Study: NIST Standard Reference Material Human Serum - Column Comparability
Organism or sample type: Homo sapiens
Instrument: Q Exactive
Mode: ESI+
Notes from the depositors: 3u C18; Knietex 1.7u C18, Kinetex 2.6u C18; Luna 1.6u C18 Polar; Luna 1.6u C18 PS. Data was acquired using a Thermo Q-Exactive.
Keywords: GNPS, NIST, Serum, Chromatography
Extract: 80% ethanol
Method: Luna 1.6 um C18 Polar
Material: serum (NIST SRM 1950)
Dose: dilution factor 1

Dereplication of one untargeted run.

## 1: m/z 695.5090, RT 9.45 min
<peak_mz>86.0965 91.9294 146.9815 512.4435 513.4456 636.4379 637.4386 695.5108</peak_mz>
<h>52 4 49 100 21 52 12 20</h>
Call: C37H73N2NaO6P+; most likely C37H73N2O6P as [M+Na]+. No structure assigned. Likely class: Sphingolipids.
Fragment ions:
  m/z 695.5108 C37H73N2NaO6P+ (precursor)
  m/z 636.4379 C34H64NNaO6P+
  m/z 512.4435 C32H59NNaO2+
  m/z 146.9815 C2H5NaO4P+
  m/z 86.0965 C5H12N+

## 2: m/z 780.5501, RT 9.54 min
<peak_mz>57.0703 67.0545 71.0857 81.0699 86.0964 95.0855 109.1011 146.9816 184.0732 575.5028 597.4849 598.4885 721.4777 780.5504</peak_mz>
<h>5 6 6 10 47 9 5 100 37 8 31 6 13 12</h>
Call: C42H80NNaO8P+; most likely C42H80NO8P as [M+Na]+. No structure assigned.
Fragment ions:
  m/z 780.5504 C42H80NNaO8P+ (precursor)
  m/z 721.4777 C39H71NaO8P+
  m/z 575.5028 C37H67O4+
  m/z 146.9816 C2H5NaO4P+
  m/z 109.1011 C8H13+
  m/z 95.0855 C7H11+
  m/z 86.0964 C5H12N+
  m/z 81.0699 C6H9+
  m/z 71.0857 C5H11+
  m/z 67.0545 C5H7+
  m/z 57.0703 C4H9+

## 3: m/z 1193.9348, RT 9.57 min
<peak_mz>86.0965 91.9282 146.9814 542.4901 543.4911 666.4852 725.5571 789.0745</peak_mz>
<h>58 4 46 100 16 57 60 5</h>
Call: Unknown.

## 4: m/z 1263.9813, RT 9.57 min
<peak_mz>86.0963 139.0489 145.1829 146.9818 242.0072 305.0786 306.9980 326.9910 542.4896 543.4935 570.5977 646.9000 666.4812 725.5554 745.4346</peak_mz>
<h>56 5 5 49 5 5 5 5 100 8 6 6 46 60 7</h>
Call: Unassigned.

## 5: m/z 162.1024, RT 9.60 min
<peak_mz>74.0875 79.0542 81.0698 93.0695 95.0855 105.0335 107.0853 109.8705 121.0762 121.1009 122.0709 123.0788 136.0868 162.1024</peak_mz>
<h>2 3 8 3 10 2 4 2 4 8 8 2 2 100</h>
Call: Tentative composition C9H12N3+.
Fragment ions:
  m/z 162.1024 C9H12N3+ (precursor)
  m/z 136.0868 C7H10N3+
  m/z 123.0788 C6H9N3+•
  m/z 122.0709 C6H8N3+
  m/z 121.0762 C7H9N2+
  m/z 107.0853 C8H11+
  m/z 95.0855 C7H11+
  m/z 93.0695 C7H9+
  m/z 81.0698 C6H9+
  m/z 79.0542 C6H7+
